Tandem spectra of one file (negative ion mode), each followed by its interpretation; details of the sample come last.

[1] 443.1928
57.0345 / 18 (C3H5O-), 59.0139 / 3, 71.0137 / 7 (C3H3O2-), 83.0139 / 9 (C4H3O2-), 85.0294 / 100 (C4H5O2-), 101.0244 / 6 (C4H5O3-)
111.0086 / 28 (C5H3O3-), 125.0967 / 2, 129.0193 / 38 (C5H5O4-), 161.0457 / 5 (C6H9O5-), 186.1136 / 7, 205.0354 / 37 (C7H9O7-)
214.1450 / 6, 223.0453 / 2, 443.1906 / 19 (C21H31O10- precursor)
ID: Ion formula C21H31O10-; adduct and structure open. CE 27.5.

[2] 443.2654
59.0138 / 100 (C2H3O2-), 291.1965 / 5 (C18H27O3-), 309.2079 / 7 (C18H29O4-)
ID: Ion formula C23H39O8-; adduct and structure open. CE 27.5.

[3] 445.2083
57.0345 / 4 (C3H5O-), 59.0138 / 9 (C2H3O2-), 71.0138 / 14 (C3H3O2-), 73.0294 / 7 (C3H5O2-), 83.0138 / 3, 85.0294 / 9 (C4H5O2-)
87.0087 / 3, 99.0087 / 2, 99.0451 / 3, 101.0244 / 14 (C4H5O3-), 111.0812 / 2, 113.0243 / 9 (C5H5O3-)
145.0504 / 2, 159.0297 / 2, 161.0456 / 7 (C6H9O5-), 165.1284 / 20 (C11H17O-), 183.1391 / 87 (C11H19O2-), 209.1186 / 3
227.1291 / 3, 445.2082 / 100 (C21H33O10- precursor)
ID: Ion C21H33O10-, likely [M-H]- of C21H34O10; structure open. CE 27.5.

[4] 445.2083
59.0138 / 100 (C2H3O2-), 65.0396 / 4, 71.0138 / 27 (C3H3O2-), 73.0294 / 22 (C3H5O2-), 83.0139 / 4 (C4H3O2-), 85.0296 / 10 (C4H5O2-)
89.0243 / 5 (C3H5O3-), 99.0088 / 4 (C4H3O3-), 101.0244 / 30 (C4H5O3-), 113.0243 / 17 (C5H5O3-), 149.0970 / 8 (C10H13O-), 159.0300 / 4
161.0455 / 19 (C6H9O5-), 161.0971 / 17 (C11H13O-), 179.1077 / 14 (C11H15O2-), 203.0565 / 8 (C8H11O6-), 235.0821 / 11 (C9H15O7-), 277.0929 / 12 (C11H17O8-)
323.1494 / 5 (C17H23O6-), 385.1877 / 9 (C19H29O8- loss of C2H4O2), 403.1974 / 29 (C19H31O9- loss of C2H2O), 445.2091 / 36 (C21H33O10- precursor)
ID: Ion C21H33O10-, likely [M-H]- of C21H34O10; structure open. CE 27.5.

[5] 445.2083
55.0187 / 2, 57.0345 / 23 (C3H5O-), 59.0139 / 3, 71.0139 / 6 (C3H3O2-), 83.0139 / 11 (C4H3O2-), 85.0294 / 100 (C4H5O2-)
101.0245 / 5 (C4H5O3-), 111.0086 / 28 (C5H3O3-), 129.0194 / 44 (C5H5O4-), 161.0456 / 2, 187.0253 / 3, 205.0354 / 52 (C7H9O7-)
239.1647 / 7 (C14H23O3-), 445.2069 / 33 (C21H33O10- precursor)
ID: Ion formula C21H33O10-; adduct and structure open. CE 27.5.

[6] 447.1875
57.0345 / 83 (C3H5O-), 59.0138 / 59 (C2H3O2-), 81.0343 / 3, 89.0245 / 3, 99.0451 / 100 (C5H7O2-), 101.0243 / 18 (C4H5O3-)
113.0241 / 2, 125.0241 / 29 (C6H5O3-), 125.8726 / 2, 299.1049 / 3, 372.1038 / 3, 389.8344 / 2
402.2009 / 2, 447.1859 / 4 (C20H31O11- precursor)
ID: Ion formula C20H31O11-; adduct and structure open. CE 27.5.

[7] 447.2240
59.0138 / 100 (C2H3O2-), 71.0138 / 10 (C3H3O2-), 89.0244 / 20 (C3H5O3-), 101.0241 / 5 (C4H5O3-), 113.0243 / 6 (C5H5O3-), 119.0350 / 7 (C4H7O4-)
161.0456 / 4 (C6H9O5-), 179.0561 / 24 (C6H11O6-), 447.2247 / 17 (C21H35O10- precursor)
ID: Ion formula C21H35O10-; adduct and structure open. Class: Prenol lipids. CE 27.5.

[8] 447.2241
55.0188 / 1 (C3H3O-), 57.0344 / 1, 59.0138 / 15 (C2H3O2-), 71.0138 / 28 (C3H3O2-), 73.0294 / 14 (C3H5O2-), 83.0138 / 4 (C4H3O2-)
85.0294 / 11 (C4H5O2-), 87.0087 / 1, 89.0244 / 11 (C3H5O3-), 95.0140 / 1, 99.0088 / 8 (C4H3O3-), 101.0244 / 25 (C4H5O3-)
113.0244 / 16 (C5H5O3-), 119.0348 / 3 (C4H7O4-), 152.9588 / 1, 159.0299 / 3 (C6H7O5-), 161.0457 / 10 (C6H9O5-), 263.2666 / 1
273.1208 / 1, 274.1470 / 1, 315.1788 / 5, 447.2242 / 100 (C21H35O10- precursor)
ID: Ion C21H35O10-, likely [M-H]- of C21H36O10; structure open. Class: Prenol lipids. CE 27.5.

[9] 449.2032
57.0345 / 33 (C3H5O-), 59.0138 / 8 (C2H3O2-), 71.0137 / 4, 73.0294 / 2, 85.0295 / 2, 99.0451 / 30 (C5H7O2-)
101.0242 / 8 (C4H5O3-), 113.0243 / 4, 125.0243 / 25 (C6H5O3-), 143.0349 / 6 (C6H7O4-), 143.1077 / 100 (C8H15O2-), 157.1234 / 3
305.1607 / 2
ID: Ion formula C20H33O11-; adduct and structure open. CE 27.5.

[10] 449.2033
57.0346 / 1, 59.0138 / 48 (C2H3O2-), 71.0137 / 8 (C3H3O2-), 85.0292 / 1, 89.0244 / 13 (C3H5O3-), 99.0449 / 6 (C5H7O2-)
101.0247 / 7 (C4H5O3-), 113.0242 / 5 (C5H5O3-), 119.0350 / 4 (C4H7O4-), 165.1287 / 5 (C11H17O-), 167.0348 / 1, 171.9856 / 1
207.1391 / 11 (C13H19O2-), 209.1185 / 33 (C12H17O3-), 225.1502 / 7 (C13H21O3-), 251.1290 / 5 (C14H19O4-), 269.1396 / 38 (C14H21O5-), 449.2035 / 100 (C20H33O11- precursor)
ID: Ion formula C20H33O11-; adduct and structure open. CE 27.5.

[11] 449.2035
57.0345 / 33 (C3H5O-), 59.0138 / 50 (C2H3O2-), 71.0138 / 11 (C3H3O2-), 73.0293 / 6 (C3H5O2-), 79.9574 / 2, 85.0294 / 13 (C4H5O2-)
89.0245 / 2, 99.0451 / 35 (C5H7O2-), 101.0245 / 16 (C4H5O3-), 113.0244 / 10 (C5H5O3-), 125.0244 / 27 (C6H5O3-), 143.0349 / 7 (C6H7O4-)
143.1077 / 100 (C8H15O2-), 157.1236 / 3, 161.0452 / 3, 287.2227 / 6 (C16H31O4-), 389.2558 / 6, 449.2065 / 8 (C20H33O11- precursor)
ID: Ion C20H33O11-, likely [M-H]- of C20H34O11; structure open. CE 27.5.

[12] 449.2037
57.0345 / 84 (C3H5O-), 59.0138 / 100 (C2H3O2-), 71.0138 / 6 (C3H3O2-), 85.0296 / 3, 99.0090 / 6 (C4H3O3-), 99.0451 / 87 (C5H7O2-)
101.0244 / 21 (C4H5O3-), 113.0244 / 3, 125.0243 / 35 (C6H5O3-), 143.0351 / 3, 183.1384 / 3, 263.1499 / 5 (C12H23O6-)
347.1706 / 4, 349.1880 / 3, 387.2035 / 3, 389.2183 / 3, 449.2034 / 12 (C20H33O11- precursor)
ID: Ion C20H33O11-, likely [M-H]- of C20H34O11; structure open. CE 27.5.

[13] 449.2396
59.0138 / 100 (C2H3O2-), 71.0138 / 4 (C3H3O2-), 85.0293 / 3, 101.0243 / 4, 125.0243 / 4, 161.0454 / 3
173.0456 / 3, 259.0609 / 5, 269.0465 / 3, 389.2187 / 12 (C19H33O8- loss of C2H4O2), 449.2424 / 5 (C21H37O10- precursor)
ID: Ion formula C21H37O10-; adduct and structure open. CE 27.5.
Ranked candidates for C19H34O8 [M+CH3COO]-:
7-Megastigmene-3,6,9-triol 9-glucoside, CC(C=CC1(O)C(C)CC(O)CC1(C)C)OC1OC(CO)C(O)C(O)C1O, p=0.09
Rehmaionoside B, CC(O)C=CC1(O)C(C)(C)CCCC1(C)OC1OC(CO)C(O)C(O)C1O, p=0.04
none of these, p=0.87

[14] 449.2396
57.0345 / 100 (C3H5O-), 59.0138 / 72 (C2H3O2-), 71.0136 / 8 (C3H3O2-), 73.0294 / 3, 85.0296 / 6 (C4H5O2-), 99.0451 / 85 (C5H7O2-)
101.0244 / 31 (C4H5O3-), 113.0243 / 6 (C5H5O3-), 125.0242 / 44 (C6H5O3-), 143.0348 / 3, 305.1966 / 14 (C15H29O6-), 347.2081 / 11 (C17H31O7-)
449.2405 / 24 (C21H37O10- precursor)
ID: Ion C21H37O10-, likely [M-H]- of C21H38O10; structure open. CE 27.5.

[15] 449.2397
59.0138 / 100 (C2H3O2-), 61.9883 / 9, 71.0138 / 4, 85.0295 / 2, 89.0245 / 5 (C3H5O3-), 101.0244 / 7 (C4H5O3-)
113.0243 / 3, 389.2183 / 21 (C19H33O8- loss of C2H4O2), 449.2413 / 14 (C21H37O10- precursor)
ID: Ion formula C21H37O10-; adduct and structure open. CE 27.5.

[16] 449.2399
55.0188 / 4 (C3H3O-), 57.0345 / 8 (C3H5O-), 59.0139 / 100 (C2H3O2-), 71.0138 / 20 (C3H3O2-), 85.0294 / 4, 89.0245 / 20 (C3H5O3-)
99.0087 / 8 (C4H3O3-), 99.0451 / 8 (C5H7O2-), 101.0243 / 15 (C4H5O3-), 113.0245 / 7 (C5H5O3-), 119.0351 / 9 (C4H7O4-), 119.0492 / 2
125.0247 / 3, 161.0451 / 3, 171.1027 / 3, 179.0555 / 3, 255.1969 / 2, 299.1859 / 4 (C16H27O5-)
301.2022 / 68 (C16H29O5-), 317.1974 / 7 (C16H29O6-), 389.2184 / 43 (C19H33O8- loss of C2H4O2), 449.2426 / 46 (C21H37O10- precursor)
ID: Ion formula C21H37O10-; adduct and structure open. CE 27.5.

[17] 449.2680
78.9589 / 7 (O3P-), 110.9854 / 9 (CH4O4P-), 167.0115 / 12 (C4H8O5P-), 185.0222 / 2, 281.2488 / 100 (C18H33O2-), 449.2682 / 50 (C22H42O7P- precursor)
ID: Ion C22H42O7P-, likely [M-H]- of C22H43O7P; structure open. Class: Glycerophospholipids. CE 27.5.
Ranked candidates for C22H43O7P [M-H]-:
CCCCCCCCC=CCCCCCCCC(=O)OCC(O)COP(=O)(O)OC, p=0.47
CCCCCCCCC=CCCCCCCCC(=O)OC(CO)COP(=O)(O)OC, p=0.17
(2-methoxy-3-phosphonooxypropyl) (Z)-octadec-9-enoate, CCCCCCCCC=CCCCCCCCC(=O)OCC(COP(=O)(O)O)OC, p=0.04
none of these, p=0.32

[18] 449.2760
57.0345 / 4 (C3H5O-), 59.0138 / 14 (C2H3O2-), 71.0137 / 7 (C3H3O2-), 73.0294 / 3 (C3H5O2-), 83.0137 / 2 (C4H3O2-), 85.0295 / 4 (C4H5O2-)
89.0245 / 4 (C3H5O3-), 99.0452 / 4 (C5H7O2-), 101.0243 / 9 (C4H5O3-), 113.0245 / 3 (C5H5O3-), 125.0245 / 2, 221.1915 / 2 (C15H25O-)
265.1798 / 2, 269.2128 / 3 (C16H29O3-), 283.1922 / 3 (C16H27O4-), 287.2232 / 45 (C16H31O4-), 301.2028 / 6 (C16H29O5-), 431.2643 / 3 (C22H39O8- loss of H2O)
449.2775 / 100 (C22H41O9- precursor)
ID: Ion C22H41O9-, likely [M-H]- of C22H42O9; structure open. CE 27.5.
Ranked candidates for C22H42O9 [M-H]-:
O=C(O)CCCCCCCCCCCCCC(O)COC1OC(CO)C(O)C(O)C1O (in silico), p=0.05
O=C(O)CCCCCCCCC(O)CCCCCCOC1OC(CO)C(O)C(O)C1O (in silico), p=0.03
O=C(O)CCCCCCC(O)CCCCCCCCOC1OC(CO)C(O)C(O)C1O (in silico), p=0.03
O=C(O)CCCCCCCC(O)CCCCCCCOC1OC(CO)C(O)C(O)C1O (in silico), p=0.03
none of these, p=0.86

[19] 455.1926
55.0189 / 3, 57.0344 / 12 (C3H5O-), 59.0138 / 40 (C2H3O2-), 71.0138 / 43 (C3H3O2-), 72.0719 / 2, 73.0294 / 13 (C3H5O2-)
83.0138 / 12 (C4H3O2-), 85.0294 / 27 (C4H5O2-), 87.0087 / 2, 89.0244 / 10 (C3H5O3-), 95.0136 / 3, 99.0086 / 4 (C4H3O3-)
99.0450 / 8 (C5H7O2-), 101.0243 / 58 (C4H5O3-), 113.0243 / 22 (C5H5O3-), 121.0297 / 26 (C7H5O2-), 125.0232 / 2, 159.0294 / 4 (C6H7O5-)
161.0458 / 13 (C6H9O5-), 307.1765 / 86 (C14H27O7-), 455.1917 / 100 (C22H31O10- precursor)
ID: Ion C22H31O10-, likely [M-H]- of C22H32O10; structure open. CE 27.5.

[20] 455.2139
59.0138 / 20 (C2H3O2-), 71.0137 / 20 (C3H3O2-), 73.0294 / 13 (C3H5O2-), 83.0139 / 2, 85.0294 / 8 (C4H5O2-), 89.0243 / 7 (C3H5O3-)
99.0087 / 6 (C4H3O3-), 101.0244 / 33 (C4H5O3-), 113.0244 / 13 (C5H5O3-), 161.0454 / 12 (C6H9O5-), 263.1501 / 24 (C12H23O6-), 395.1922 / 100 (C17H31O10- loss of C2H4O2)
ID: Ion formula C19H35O12-; adduct and structure open. CE 27.5.

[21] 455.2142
59.0138 / 23 (C2H3O2-), 71.0138 / 23 (C3H3O2-), 73.0293 / 13 (C3H5O2-), 85.0294 / 10 (C4H5O2-), 89.0244 / 9 (C3H5O3-), 99.0088 / 6 (C4H3O3-)
101.0244 / 33 (C4H5O3-), 113.0243 / 17 (C5H5O3-), 159.0299 / 2, 161.0455 / 11 (C6H9O5-), 175.0402 / 4, 263.1501 / 21 (C12H23O6-)
395.1924 / 100 (C17H31O10- loss of C2H4O2)
ID: Ion C19H35O12-, likely [M+CH3COO]- of C17H32O10; structure open. CE 27.5.

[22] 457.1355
72.9930 / 73 (C2HO3-), 123.0451 / 21 (C7H7O2-), 135.0452 / 29 (C8H7O2-), 179.0350 / 73 (C9H7O4-), 197.0456 / 100 (C9H9O5-), 359.0986 / 38 (C15H19O10- loss of C5H6O2)
457.1355 / 49 (C20H25O12- precursor)
ID: Ion C20H25O12-, likely [M-H]- of C20H26O12; structure open. CE 27.5.

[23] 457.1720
59.0138 / 100 (C2H3O2-), 71.0137 / 2, 115.0872 / 3, 125.0241 / 4 (C6H5O3-), 128.0352 / 5, 134.0375 / 6
146.0372 / 26 (C9H6O2-•), 149.0607 / 4 (C9H9O2-), 161.0467 / 2, 161.0605 / 14 (C10H9O2-), 164.0479 / 19 (C9H8O3-•), 164.0842 / 8
179.0714 / 47 (C10H11O3-), 193.0507 / 6 (C10H9O4-), 397.1150 / 3
ID: Tentative composition C21H29O11-. CE 27.5.

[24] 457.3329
69.0346 / 2, 109.0659 / 28 (C7H9O-), 325.2894 / 2, 341.2849 / 2, 355.3007 / 15 (C25H39O-), 357.3168 / 24 (C25H41O-)
369.3149 / 2, 379.3026 / 8 (C27H39O- loss of C2H6O3), 385.3104 / 6, 385.3490 / 6 (C27H45O- loss of C2O3), 395.2925 / 2, 397.3113 / 61 (C27H41O2- loss of C2H4O2)
411.3274 / 7 (C28H43O2- loss of CH2O2), 413.3427 / 70 (C28H45O2- loss of CO2), 457.3328 / 100 (C29H45O4- precursor)
ID: Ion formula C29H45O4-; adduct and structure open. Class: Steroids and steroid derivatives. CE 27.5.

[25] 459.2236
57.0345 / 100 (C3H5O-), 59.0138 / 80 (C2H3O2-), 71.0138 / 9 (C3H3O2-), 89.0244 / 15 (C3H5O3-), 99.0452 / 88 (C5H7O2-), 101.0244 / 25 (C4H5O3-)
113.0245 / 5 (C5H5O3-), 119.0349 / 5 (C4H7O4-), 125.0245 / 35 (C6H5O3-), 143.0348 / 4, 315.1814 / 5 (C16H27O6-), 357.1922 / 7 (C18H29O7-)
459.2220 / 12 (C22H35O10- precursor)
ID: Ion C22H35O10-, likely [M-H]- of C22H36O10; structure open. Class: Saccharolipids. CE 27.5.
Ranked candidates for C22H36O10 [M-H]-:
C=CC(C)(CCC=C(C)C)OC1OC(COC(=O)CC(C)(O)CC(=O)O)C(O)C(O)C1O, p=0.34
CC1=CCC(C(C)(C)OC2OC(COC(=O)CC(C)(O)CC(=O)O)C(O)C(O)C2O)CC1 (in silico), p=0.07
none of these, p=0.59

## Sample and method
Species named by the depositors: Astragalus membranaceus
Acquired on: Q Exactive
Dataset: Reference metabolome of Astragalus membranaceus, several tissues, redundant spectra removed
